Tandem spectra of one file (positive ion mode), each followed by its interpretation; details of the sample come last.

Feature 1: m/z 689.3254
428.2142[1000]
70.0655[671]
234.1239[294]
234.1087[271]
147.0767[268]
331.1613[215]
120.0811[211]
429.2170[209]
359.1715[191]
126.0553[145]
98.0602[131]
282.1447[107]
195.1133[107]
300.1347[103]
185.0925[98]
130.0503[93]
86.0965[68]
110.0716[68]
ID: Likely formula C31H44N8O10 ([M+H]+, ion C31H45N8O10+). RT 2.5 min.

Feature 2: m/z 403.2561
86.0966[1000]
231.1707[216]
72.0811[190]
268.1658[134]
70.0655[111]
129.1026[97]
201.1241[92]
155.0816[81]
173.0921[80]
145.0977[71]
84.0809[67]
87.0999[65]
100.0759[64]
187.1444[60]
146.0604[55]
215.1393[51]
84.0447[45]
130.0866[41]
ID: Main product ions: 231.1707 C11H23N2O3+, 86.0966 C5H12N+, 72.0811 C4H10N+. Likely formula C18H34N4O6 ([M+H]+, ion C18H35N4O6+). RT 2.3 min.

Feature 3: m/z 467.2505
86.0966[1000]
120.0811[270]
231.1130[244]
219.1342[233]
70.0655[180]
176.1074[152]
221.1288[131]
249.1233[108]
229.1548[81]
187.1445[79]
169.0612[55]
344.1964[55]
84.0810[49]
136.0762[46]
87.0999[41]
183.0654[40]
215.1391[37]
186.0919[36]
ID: Main product ions: 231.1130 C13H15N2O2+, 219.1342 C9H19N2O4+, 120.0811 C8H10N+, 86.0966 C5H12N+. Likely formula C22H34N4O7 ([M+H]+, ion C22H35N4O7+). RT 2.5 min.
Possible structures for C22H34N4O7 [M+H]+ (probability): CCC(C)C(NC(=O)C(NC(=O)C(N)Cc1ccccc1)C(C)O)C(=O)NC(CO)C(=O)O (in silico) 0.15; not listed 0.85

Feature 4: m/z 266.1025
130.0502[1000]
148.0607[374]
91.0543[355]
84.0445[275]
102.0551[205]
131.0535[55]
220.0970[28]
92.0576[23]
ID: The precursor loses CH2O2 (formic acid (or H2O + CO)) to 220.0970. Diagnostic: 91.0543 benzyl/tropylium. Putatively N-Phenylacetylglutamic acid (C13H15NO5, [M+H]+): O=C(O)CCC(NC(=O)Cc1ccccc1)C(=O)O. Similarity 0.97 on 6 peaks. RT 2.5 min.

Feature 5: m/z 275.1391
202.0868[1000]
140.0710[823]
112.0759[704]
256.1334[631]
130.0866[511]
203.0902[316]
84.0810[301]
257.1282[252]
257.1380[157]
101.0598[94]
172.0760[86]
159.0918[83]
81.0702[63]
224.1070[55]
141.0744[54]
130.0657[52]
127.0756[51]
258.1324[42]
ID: Likely formula C15H18N2O3 ([M+H]+, ion C15H19N2O3+). RT 2.5 min.

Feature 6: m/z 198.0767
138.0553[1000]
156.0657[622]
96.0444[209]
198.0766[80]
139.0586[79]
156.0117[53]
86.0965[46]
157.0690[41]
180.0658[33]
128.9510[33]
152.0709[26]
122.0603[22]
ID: Fragment formulas: 156.0657 C7H10NO3+, 138.0553 C7H8NO2+. Likely formula C9H11NO4 ([M+H]+, ion C9H12NO4+). RT 2.1 min.

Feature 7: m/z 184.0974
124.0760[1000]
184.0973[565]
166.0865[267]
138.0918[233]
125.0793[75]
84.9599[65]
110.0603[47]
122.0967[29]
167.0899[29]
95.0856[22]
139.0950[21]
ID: Likely formula C9H13NO3 ([M+H]+, ion C9H14NO3+). RT 2.5 min.
Possible structures for C9H13NO3 [M+H]+ (probability): CC1(C)OC(=O)C2C(=O)NCCC21 0.07; O=C(O)CC12CCCN1C(=O)CC2 (in silico) 0.04; not listed 0.89

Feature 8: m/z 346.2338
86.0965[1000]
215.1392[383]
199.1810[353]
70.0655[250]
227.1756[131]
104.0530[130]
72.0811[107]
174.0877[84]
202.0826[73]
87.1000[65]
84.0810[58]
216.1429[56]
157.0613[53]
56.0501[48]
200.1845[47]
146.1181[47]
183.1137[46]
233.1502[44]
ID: Likely formula C16H31N3O5 ([M+H]+, ion C16H32N3O5+). RT 2.0 min.

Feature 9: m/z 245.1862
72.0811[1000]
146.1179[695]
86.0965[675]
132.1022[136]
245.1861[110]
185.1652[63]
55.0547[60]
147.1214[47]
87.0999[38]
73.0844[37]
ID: Assigned ions: 146.1179 C7H16NO2+, 86.0965 C5H12N+, 72.0811 C4H10N+. Likely formula C12H24N2O3 ([M+H]+, ion C12H25N2O3+). RT 2.6 min.

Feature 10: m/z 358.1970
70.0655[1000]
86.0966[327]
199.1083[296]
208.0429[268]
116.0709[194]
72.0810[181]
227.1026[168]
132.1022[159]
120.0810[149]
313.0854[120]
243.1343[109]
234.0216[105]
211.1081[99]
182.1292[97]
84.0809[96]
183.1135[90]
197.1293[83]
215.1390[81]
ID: Likely formula C16H27N3O6 ([M+H]+, ion C16H28N3O6+). RT 2.0 min.

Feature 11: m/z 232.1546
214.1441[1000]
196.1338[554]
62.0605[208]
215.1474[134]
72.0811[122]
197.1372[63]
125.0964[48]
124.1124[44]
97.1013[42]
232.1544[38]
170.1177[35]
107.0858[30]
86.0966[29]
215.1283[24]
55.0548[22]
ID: The ion is C11H22NO4+. RT 2.5 min.

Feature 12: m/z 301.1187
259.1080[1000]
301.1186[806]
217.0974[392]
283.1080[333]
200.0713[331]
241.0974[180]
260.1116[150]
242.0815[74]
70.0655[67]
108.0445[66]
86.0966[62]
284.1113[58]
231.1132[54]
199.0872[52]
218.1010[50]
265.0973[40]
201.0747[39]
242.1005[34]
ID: Assigned ions: 259.1080 C14H15N2O3+, 217.0974 C12H13N2O2+. Likely formula C16H16N2O4 ([M+H]+, ion C16H17N2O4+). Class: Benzene and substituted derivatives. RT 2.3 min.
Possible structures for C16H16N2O4 [M+H]+ (probability): CC(=O)Nc1ccc(O)c(-c2cc(NC(C)=O)ccc2O)c1 0.27; CC(=O)Nc1cc(-c2ccc(O)c(NC(C)=O)c2)ccc1O 0.15; CC(=O)c1ccc(O)c(-c2cc(C(C)=O)c(N)c(N)c2O)c1 0.05; not listed 0.53

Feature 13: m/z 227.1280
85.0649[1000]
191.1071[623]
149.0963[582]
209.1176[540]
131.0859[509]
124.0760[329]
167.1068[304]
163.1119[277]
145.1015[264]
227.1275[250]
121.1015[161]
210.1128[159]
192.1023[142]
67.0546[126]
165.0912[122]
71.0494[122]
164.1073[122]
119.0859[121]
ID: Fragments: 209.1176 C12H17O3+, 191.1071 C12H15O2+, 149.0963 C10H13O+, 85.0649 C5H9O+. Tentative: 12-hydroxyjasmonic acid (C12H18O4, [M+H]+), O=C(O)CC1CCC(=O)C1CC=CCCO, or a close isomer. RT 2.6 min.

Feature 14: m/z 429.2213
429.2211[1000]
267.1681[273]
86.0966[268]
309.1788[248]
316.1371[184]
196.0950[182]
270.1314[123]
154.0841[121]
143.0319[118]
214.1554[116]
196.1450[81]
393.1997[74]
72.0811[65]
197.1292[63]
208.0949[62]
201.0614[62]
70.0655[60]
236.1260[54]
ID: Likely formula C18H34N2O8 ([M+Na]+, ion C18H34N2NaO8+). RT 2.2 min.

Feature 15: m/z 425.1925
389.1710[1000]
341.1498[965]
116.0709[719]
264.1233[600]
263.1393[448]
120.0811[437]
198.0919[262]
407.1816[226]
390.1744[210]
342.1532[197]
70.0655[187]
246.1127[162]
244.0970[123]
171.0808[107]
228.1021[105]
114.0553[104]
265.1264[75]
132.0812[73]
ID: Peaks explained: 389.1710 C20H25N2O6+, 341.1498 C19H21N2O4+. Likely formula C20H28N2O8 ([M+H]+, ion C20H29N2O8+). RT 2.3 min.
Possible structures for C20H28N2O8 [M+H]+ (probability): O=C(CNC(Cc1ccccc1)C(=O)N1CCCC1C(=O)O)C(O)C(O)C(O)CO (in silico) 0.13; O=C(O)C1CCCN1C(=O)C(Cc1ccccc1)NCC1(O)OC(CO)C(O)C1O (in silico) 0.04; not listed 0.83

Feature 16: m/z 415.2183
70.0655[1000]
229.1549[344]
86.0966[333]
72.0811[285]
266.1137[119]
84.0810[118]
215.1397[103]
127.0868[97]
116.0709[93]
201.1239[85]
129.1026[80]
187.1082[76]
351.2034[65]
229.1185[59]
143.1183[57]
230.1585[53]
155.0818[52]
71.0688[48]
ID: Likely formula C18H30N4O7 ([M+H]+, ion C18H31N4O7+). RT 2.2 min.
Possible structures for C18H30N4O7 [M+H]+ (probability): CCC(C)C(NC(=O)C(CCC(=O)O)NC(=O)CNC(=O)C1CCCN1)C(=O)O (in silico) 0.10; CC(C)CC(NC(=O)C(CCC(=O)O)NC(=O)CNC(=O)C1CCCN1)C(=O)O (in silico) 0.09; not listed 0.81

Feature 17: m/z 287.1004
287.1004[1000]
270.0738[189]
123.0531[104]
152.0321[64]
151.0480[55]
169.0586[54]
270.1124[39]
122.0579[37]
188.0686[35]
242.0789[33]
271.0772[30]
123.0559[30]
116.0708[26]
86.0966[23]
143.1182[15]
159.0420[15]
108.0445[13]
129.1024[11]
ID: [M+Na]+ of C13H16N2O4: Phenylacetylglutamine, NC(=O)CCC(NC(=O)Cc1ccccc1)C(=O)O. RT 2.0 min.
Possible structures for C13H16N2O4 [M+Na]+ (probability): Phenylacetylglutamine, NC(=O)CCC(NC(=O)Cc1ccccc1)C(=O)O 0.91; not listed 0.09

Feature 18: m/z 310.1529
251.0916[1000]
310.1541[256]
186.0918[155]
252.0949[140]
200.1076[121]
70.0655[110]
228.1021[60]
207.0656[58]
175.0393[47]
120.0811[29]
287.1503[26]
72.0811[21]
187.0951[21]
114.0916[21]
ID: No confident match or formula. RT 2.4 min.

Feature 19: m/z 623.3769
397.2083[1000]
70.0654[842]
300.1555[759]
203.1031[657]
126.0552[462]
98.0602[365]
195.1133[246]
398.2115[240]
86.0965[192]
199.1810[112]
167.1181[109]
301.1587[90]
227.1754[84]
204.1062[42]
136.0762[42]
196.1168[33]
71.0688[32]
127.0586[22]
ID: Likely formula C30H50N6O8 ([M+H]+, ion C30H51N6O8+). RT 2.4 min.

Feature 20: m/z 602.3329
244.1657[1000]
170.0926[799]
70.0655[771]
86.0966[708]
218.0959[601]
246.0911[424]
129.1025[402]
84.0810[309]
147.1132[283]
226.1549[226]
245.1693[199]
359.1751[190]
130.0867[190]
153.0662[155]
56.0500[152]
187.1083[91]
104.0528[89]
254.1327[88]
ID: Likely formula C26H47N7O7S ([M+H]+, ion C26H48N7O7S+). Class: Polypeptides. RT 2.1 min.

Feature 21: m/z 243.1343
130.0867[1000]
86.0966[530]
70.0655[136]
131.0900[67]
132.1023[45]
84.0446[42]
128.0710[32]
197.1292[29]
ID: The ion is C11H19N2O4+. RT 2.4 min.

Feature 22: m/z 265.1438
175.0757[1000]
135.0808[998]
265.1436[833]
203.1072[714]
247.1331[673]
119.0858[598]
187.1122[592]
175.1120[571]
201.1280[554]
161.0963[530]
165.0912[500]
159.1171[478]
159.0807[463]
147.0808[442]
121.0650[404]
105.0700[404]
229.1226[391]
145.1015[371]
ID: The ion is C15H21O4+. RT 2.4 min.

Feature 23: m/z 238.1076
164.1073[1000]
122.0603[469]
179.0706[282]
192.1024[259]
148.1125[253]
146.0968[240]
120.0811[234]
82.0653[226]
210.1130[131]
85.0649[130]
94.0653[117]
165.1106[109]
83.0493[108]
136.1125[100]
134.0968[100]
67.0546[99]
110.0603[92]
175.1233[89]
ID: Fragments: 192.1024 C11H14NO2+, 179.0706 C10H11O3+, 164.1073 C10H14NO+, 122.0603 C7H8NO+. Likely formula C12H15NO4 ([M+H]+, ion C12H16NO4+). RT 2.4 min.

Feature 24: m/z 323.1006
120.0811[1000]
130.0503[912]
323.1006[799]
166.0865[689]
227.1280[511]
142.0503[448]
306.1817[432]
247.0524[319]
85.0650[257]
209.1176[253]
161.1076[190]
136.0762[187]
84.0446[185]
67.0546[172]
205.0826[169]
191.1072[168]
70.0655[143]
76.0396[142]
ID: Likely formula C16H16N2O4 ([M+Na]+, ion C16H16N2NaO4+). Another ion of the same compound would help confirm this. RT 2.3 min.

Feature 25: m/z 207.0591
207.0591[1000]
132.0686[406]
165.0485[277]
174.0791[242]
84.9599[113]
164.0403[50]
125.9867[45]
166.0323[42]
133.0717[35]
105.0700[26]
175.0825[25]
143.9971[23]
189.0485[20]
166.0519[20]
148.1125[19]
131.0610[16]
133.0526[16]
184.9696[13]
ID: Likely formula C10H10N2OS ([M+H]+, ion C10H11N2OS+). Class: Indoles and derivatives. RT 2.2 min.

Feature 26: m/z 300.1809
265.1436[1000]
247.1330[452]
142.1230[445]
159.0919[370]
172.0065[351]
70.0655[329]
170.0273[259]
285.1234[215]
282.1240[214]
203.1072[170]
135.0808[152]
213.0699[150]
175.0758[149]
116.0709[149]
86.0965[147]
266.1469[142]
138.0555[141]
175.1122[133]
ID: The ion is C15H26NO5+. RT 2.4 min.

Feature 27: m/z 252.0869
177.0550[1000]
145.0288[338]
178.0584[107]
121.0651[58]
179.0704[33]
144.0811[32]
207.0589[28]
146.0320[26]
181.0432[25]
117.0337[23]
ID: The ion is C12H14NO5+. RT 2.5 min.

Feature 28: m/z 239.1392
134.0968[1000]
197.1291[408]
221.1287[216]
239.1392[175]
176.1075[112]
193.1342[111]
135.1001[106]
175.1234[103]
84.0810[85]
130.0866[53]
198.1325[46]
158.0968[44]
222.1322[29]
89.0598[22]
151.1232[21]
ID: Likely formula C12H18N2O3 ([M+H]+, ion C12H19N2O3+). RT 2.3 min.
Possible structures for C12H18N2O3 [M+H]+ (probability): CC(=O)NC(CCCCn1cccc1)C(=O)O (in silico) 0.13; CC(=O)c1cccn1CCCCC(N)C(=O)O (in silico) 0.06; not listed 0.81

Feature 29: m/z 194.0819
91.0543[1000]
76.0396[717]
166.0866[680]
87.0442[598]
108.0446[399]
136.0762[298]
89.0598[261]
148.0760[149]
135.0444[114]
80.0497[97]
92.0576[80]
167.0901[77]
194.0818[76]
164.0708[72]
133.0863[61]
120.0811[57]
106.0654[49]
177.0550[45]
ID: Likely formula C10H11NO3 ([M+H]+, ion C10H12NO3+). RT 2.3 min.
Possible structures for C10H11NO3 [M+H]+ (probability): Phenylacetylglycine, O=C(O)CNC(=O)Cc1ccccc1 0.27; not listed 0.73

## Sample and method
Organism or sample type: Homo sapiens
Instrument: Q Exactive
Study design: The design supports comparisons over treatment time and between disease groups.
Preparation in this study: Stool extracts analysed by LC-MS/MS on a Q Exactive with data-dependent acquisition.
Material: feces
Clinical group: inflammatory bowel disease
Time: week 0
Study: Untargeted Metabolomics Samples UCSD
